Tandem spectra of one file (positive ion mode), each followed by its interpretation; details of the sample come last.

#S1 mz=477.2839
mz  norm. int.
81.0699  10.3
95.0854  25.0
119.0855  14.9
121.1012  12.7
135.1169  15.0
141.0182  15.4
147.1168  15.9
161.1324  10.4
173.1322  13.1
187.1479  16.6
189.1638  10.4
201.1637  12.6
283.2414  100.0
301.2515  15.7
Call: Best ion formula, uncertain: C27H41O7+. Eluted at 4.5 min.
Fragment ions: 81.0699 C6H9+ | 95.0854 C7H11+ | 119.0855 C9H11+ | 121.1012 C9H13+ | 135.1169 C10H15+ | 141.0182 C6H5O4+ | 147.1168 C11H15+ | 161.1324 C12H17+ | 173.1322 C13H17+ | 187.1479 C14H19+ | 189.1638 C14H21+ | 201.1637 C15H21+ | 283.2414 C21H31+ | 301.2515 C21H33O+

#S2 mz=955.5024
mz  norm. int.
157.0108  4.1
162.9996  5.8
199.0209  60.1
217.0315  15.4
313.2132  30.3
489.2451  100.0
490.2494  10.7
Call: The ion is C50H76NaO16+. Eluted at 4.6 min.
Fragment ions: 157.0108 C4H6NaO5+ | 162.9996 C6H4NaO4+ | 199.0209 C6H8NaO6+ | 217.0315 C6H10NaO7+ | 313.2132 C19H30NaO2+ | 489.2451 C25H38NaO8+

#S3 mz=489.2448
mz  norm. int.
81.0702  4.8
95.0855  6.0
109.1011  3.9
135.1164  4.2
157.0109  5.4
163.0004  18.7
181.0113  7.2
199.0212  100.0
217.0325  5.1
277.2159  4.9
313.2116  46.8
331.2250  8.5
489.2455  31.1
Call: The ion is C25H38NaO8+. Class: Steroids and steroid derivatives. Possibly an in-source product of S2. Eluted at 4.5 min.
Fragment ions: 81.0702 C6H9+ | 95.0855 C7H11+ | 135.1164 C10H15+ | 157.0109 C4H6NaO5+ | 163.0004 C6H4NaO4+ | 181.0113 C6H6NaO5+ | 199.0212 C6H8NaO6+ | 217.0325 C6H10NaO7+ | 277.2159 C18H29O2+ | 331.2250 C19H32NaO3+ | 489.2455 precursor

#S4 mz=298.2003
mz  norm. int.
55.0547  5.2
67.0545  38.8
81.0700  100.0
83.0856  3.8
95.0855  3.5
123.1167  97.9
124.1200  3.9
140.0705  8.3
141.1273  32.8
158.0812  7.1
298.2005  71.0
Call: Best formula C16H27NO4 as [M+H]+; not identified further. Eluted at 4.4 min.
Fragment ions: 55.0547 C4H7+ | 67.0545 C5H7+ | 81.0700 C6H9+ | 123.1167 C9H15+ | 140.0705 C7H10NO2+ | 141.1273 C9H17O+ | 158.0812 C7H12NO3+ | 298.2005 precursor

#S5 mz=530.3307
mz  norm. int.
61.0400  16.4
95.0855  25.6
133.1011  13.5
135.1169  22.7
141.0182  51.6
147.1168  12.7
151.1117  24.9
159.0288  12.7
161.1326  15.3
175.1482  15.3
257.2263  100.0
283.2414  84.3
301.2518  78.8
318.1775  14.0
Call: Ion C27H48NO9+, likely [M+NH4]+ of C27H44O9; structure open. Class: Steroids and steroid derivatives. Eluted at 4.5 min.
Fragment ions: 95.0855 C7H11+ | 133.1011 C10H13+ | 135.1169 C10H15+ | 141.0182 C6H5O4+ | 147.1168 C11H15+ | 151.1117 C10H15O+ | 159.0288 C6H7O5+ | 161.1326 C12H17+ | 175.1482 C13H19+ | 257.2263 C19H29+ | 283.2414 C21H31+ | 301.2518 C21H33O+
Candidates for C27H44O9 [M+NH4]+, with the chance of each: Pregnanetriol 3a-O-b-glucuronide, CC(O)C1(O)CCC2C3CCC4CC(OC5OC(C(=O)O)C(O)C(O)C5O)CCC4(C)C3CCC21C, p=0.14 | CC12CCC(O)CC1CCC1C2CCC2(C)C(C(CO)OC3OC(C(=O)O)C(O)C(O)C3O)CCC12, p=0.04 | something else, p=0.82

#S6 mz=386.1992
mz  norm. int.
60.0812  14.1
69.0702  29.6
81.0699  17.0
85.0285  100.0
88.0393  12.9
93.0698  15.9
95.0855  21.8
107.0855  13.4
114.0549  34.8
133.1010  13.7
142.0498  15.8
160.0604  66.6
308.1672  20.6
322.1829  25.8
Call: Best ion formula, uncertain: C19H32NO5S+. Eluted at 4.5 min.
Fragment ions: 60.0812 C3H10N+ | 69.0702 C5H9+ | 81.0699 C6H9+ | 85.0285 C4H5O2+ | 88.0393 C3H6NO2+ | 93.0698 C7H9+ | 95.0855 C7H11+ | 107.0855 C8H11+ | 114.0549 C5H8NO2+ | 133.1010 C10H13+ | 142.0498 C6H8NO3+ | 160.0604 C6H10NO4+ | 308.1672 C17H26NO2S+ (loss of C2H6O3) | 322.1829 C18H28NO2S+ (loss of CH2O2 + H2O)

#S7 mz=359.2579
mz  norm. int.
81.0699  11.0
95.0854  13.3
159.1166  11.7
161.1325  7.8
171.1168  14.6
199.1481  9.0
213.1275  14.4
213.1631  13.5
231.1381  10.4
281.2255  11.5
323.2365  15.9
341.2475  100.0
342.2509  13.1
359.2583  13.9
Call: The ion is C23H35O3+. Eluted at 4.6 min.
Fragment ions: 81.0699 C6H9+ | 95.0854 C7H11+ | 159.1166 C12H15+ | 161.1325 C12H17+ | 171.1168 C13H15+ | 199.1481 C15H19+ | 213.1275 C15H17O+ | 213.1631 C16H21+ | 231.1381 C15H19O2+ | 281.2255 C21H29+ (loss of C2H6O3) | 323.2365 C23H31O+ (loss of 2 H2O) | 341.2475 C23H33O2+ (loss of H2O) | 359.2583 precursor

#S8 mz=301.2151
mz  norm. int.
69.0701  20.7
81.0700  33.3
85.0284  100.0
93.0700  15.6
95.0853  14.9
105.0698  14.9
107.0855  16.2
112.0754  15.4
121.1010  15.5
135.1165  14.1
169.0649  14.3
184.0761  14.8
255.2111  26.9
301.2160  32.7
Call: The ion is C20H29O2+. Eluted at 4.4 min.
Fragment ions: 69.0701 C5H9+ | 81.0700 C6H9+ | 85.0284 C4H5O2+ | 93.0700 C7H9+ | 95.0853 C7H11+ | 105.0698 C8H9+ | 107.0855 C8H11+ | 121.1010 C9H13+ | 135.1165 C10H15+ | 255.2111 C19H27+ (loss of CH2O2) | 301.2160 precursor

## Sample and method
Species: Homo sapiens
MS platform: Q Exactive
Preparation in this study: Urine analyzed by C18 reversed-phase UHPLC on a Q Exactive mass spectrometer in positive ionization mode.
Method: C18 RP-UHPLC positive mode, Q Exactive
Material: urine
Clinical group: healthy
Dataset: SEED Grants - - Urine
Tags: GNPS, Urine, SEED Grants, Metabolomics
